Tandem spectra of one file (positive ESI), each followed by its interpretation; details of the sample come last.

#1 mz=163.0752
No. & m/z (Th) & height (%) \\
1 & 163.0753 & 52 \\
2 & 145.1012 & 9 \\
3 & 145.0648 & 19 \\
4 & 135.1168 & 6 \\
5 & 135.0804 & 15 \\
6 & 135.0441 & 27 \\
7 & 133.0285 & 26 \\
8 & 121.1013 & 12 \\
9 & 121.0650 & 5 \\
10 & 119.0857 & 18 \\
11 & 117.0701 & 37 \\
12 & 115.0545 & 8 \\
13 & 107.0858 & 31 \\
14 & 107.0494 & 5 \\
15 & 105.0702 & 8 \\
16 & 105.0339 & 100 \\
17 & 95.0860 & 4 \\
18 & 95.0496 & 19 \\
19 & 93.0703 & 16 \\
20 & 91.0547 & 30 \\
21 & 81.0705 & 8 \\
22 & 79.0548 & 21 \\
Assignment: Ion formula C10H11O2+; adduct and structure open. Elutes at 10.0 min.
Peak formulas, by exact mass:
- 163.0753: C10H11O2+ (precursor)
- 145.0648: C10H9O+
- 135.0804: C9H11O+
- 135.0441: C8H7O2+
- 133.0285: C8H5O2+
- 121.0650: C8H9O+
- 119.0857: C9H11+
- 117.0701: C9H9+
- 115.0545: C9H7+
- 107.0858: C8H11+
- 107.0494: C7H7O+
- 105.0702: C8H9+
- 105.0339: C7H5O+
- 95.0496: C6H7O+
- 93.0703: C7H9+
- 91.0547: C7H7+
- 81.0705: C6H9+
- 79.0548: C6H7+

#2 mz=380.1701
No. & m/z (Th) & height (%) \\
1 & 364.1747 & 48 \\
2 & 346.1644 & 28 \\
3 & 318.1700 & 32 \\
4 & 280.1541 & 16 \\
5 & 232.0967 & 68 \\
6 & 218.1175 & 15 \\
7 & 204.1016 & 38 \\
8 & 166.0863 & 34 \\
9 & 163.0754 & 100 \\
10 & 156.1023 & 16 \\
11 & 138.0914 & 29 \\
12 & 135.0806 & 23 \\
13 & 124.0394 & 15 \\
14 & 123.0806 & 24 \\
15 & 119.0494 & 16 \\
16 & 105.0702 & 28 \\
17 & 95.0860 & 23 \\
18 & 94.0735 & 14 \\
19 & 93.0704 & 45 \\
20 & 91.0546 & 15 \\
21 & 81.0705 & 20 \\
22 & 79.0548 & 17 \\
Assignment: Ion formula C19H26NO7+; adduct and structure open. Elutes at 10.1 min.
Peak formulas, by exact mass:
- 318.1700: C18H24NO4+
- 280.1541: C15H22NO4+
- 232.0967: C13H14NO3+
- 218.1175: C13H16NO2+
- 204.1016: C12H14NO2+
- 166.0863: C9H12NO2+
- 163.0754: C10H11O2+
- 156.1023: C8H14NO2+
- 138.0914: C8H12NO+
- 135.0806: C9H11O+
- 124.0394: C6H6NO2+
- 123.0806: C8H11O+
- 119.0494: C8H7O+
- 105.0702: C8H9+
- 95.0860: C7H11+
- 93.0704: C7H9+
- 91.0546: C7H7+
- 81.0705: C6H9+
- 79.0548: C6H7+

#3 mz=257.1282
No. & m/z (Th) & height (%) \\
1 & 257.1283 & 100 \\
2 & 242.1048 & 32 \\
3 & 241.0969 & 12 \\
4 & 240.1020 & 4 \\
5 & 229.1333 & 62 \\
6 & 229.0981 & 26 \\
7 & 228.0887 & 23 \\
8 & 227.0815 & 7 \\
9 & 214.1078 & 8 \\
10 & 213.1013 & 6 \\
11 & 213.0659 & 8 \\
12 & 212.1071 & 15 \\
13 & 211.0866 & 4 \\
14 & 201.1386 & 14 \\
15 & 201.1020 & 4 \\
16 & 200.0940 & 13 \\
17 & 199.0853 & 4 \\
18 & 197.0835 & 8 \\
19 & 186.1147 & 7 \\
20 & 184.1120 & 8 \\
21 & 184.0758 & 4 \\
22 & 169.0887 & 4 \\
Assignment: Ion formula C15H17N2O2+; adduct and structure open. Elutes at 10.1 min.
Peak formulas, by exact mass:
- 257.1283: C15H17N2O2+ (precursor)
- 242.1048: C14H14N2O2+•
- 241.0969: C14H13N2O2+
- 240.1020: C15H14NO2+
- 229.1333: C14H17N2O+
- 229.0981: C13H13N2O2+
- 227.0815: C13H11N2O2+
- 213.0659: C12H9N2O2+
- 212.1071: C14H14NO+
- 211.0866: C13H11N2O+
- 201.1386: C13H17N2+
- 201.1020: C12H13N2O+
- 200.0940: C12H12N2O+•
- 197.0835: C13H11NO+•
- 186.1147: C12H14N2+•
- 184.1120: C13H14N+
- 184.0758: C12H10NO+

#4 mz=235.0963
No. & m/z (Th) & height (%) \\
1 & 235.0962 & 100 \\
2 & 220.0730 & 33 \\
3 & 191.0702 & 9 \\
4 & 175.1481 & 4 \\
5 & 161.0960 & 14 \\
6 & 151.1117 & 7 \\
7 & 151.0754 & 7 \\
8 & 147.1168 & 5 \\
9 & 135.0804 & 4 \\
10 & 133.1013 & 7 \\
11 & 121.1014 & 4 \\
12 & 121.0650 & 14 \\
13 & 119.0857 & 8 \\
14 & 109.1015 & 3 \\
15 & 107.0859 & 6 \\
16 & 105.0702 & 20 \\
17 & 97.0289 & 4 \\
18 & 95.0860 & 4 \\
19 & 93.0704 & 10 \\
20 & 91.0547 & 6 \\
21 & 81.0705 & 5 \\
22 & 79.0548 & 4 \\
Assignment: Ion formula C13H15O4+; adduct and structure open. Elutes at 10.1 min.
Peak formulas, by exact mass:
- 235.0962: C13H15O4+ (precursor)
- 220.0730: C12H12O4+•
- 191.0702: C11H11O3+
- 161.0960: C11H13O+
- 151.1117: C10H15O+
- 151.0754: C9H11O2+
- 147.1168: C11H15+
- 135.0804: C9H11O+
- 133.1013: C10H13+
- 121.1014: C9H13+
- 121.0650: C8H9O+
- 119.0857: C9H11+
- 107.0859: C8H11+
- 105.0702: C8H9+
- 97.0289: C5H5O2+
- 95.0860: C7H11+
- 93.0704: C7H9+
- 91.0547: C7H7+
- 81.0705: C6H9+
- 79.0548: C6H7+

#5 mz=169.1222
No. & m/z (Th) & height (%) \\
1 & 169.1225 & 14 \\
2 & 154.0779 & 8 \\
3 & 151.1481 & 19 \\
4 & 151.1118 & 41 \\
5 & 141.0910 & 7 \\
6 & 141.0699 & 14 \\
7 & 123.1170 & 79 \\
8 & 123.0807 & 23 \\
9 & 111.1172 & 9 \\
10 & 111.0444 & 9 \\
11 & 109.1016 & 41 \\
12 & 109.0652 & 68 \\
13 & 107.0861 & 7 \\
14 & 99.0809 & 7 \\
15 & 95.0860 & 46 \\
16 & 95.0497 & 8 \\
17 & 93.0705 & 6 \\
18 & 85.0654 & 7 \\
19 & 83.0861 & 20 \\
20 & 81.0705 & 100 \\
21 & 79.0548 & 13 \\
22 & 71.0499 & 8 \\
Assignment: C10H17O2+; most likely C10H16O2 as [M+H]+. No structure assigned. Elutes at 10.2 min.
Peak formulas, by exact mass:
- 169.1225: C10H17O2+ (precursor)
- 151.1118: C10H15O+
- 141.0910: C8H13O2+
- 123.1170: C9H15+
- 123.0807: C8H11O+
- 111.1172: C8H15+
- 111.0444: C6H7O2+
- 109.1016: C8H13+
- 109.0652: C7H9O+
- 107.0861: C8H11+
- 99.0809: C6H11O+
- 95.0860: C7H11+
- 95.0497: C6H7O+
- 93.0705: C7H9+
- 85.0654: C5H9O+
- 83.0861: C6H11+
- 81.0705: C6H9+
- 79.0548: C6H7+
- 71.0499: C4H7O+
Candidates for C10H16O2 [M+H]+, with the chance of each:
- Chrysanthemic acid, CC(C)=CC1C(C(=O)O)C1(C)C, p=0.05
- CC1COC(=O)C2C(C)CCC12, p=0.05
- not listed, p=0.90

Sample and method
Organisms in the study include: Fungi, Bacteria, Eukaryota
Preparation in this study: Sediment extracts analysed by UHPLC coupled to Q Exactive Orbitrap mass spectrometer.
Material: ocean sediment
Method: UHPLC Q Exactive Orbitrap
Project: Ocean Sediments
Accession: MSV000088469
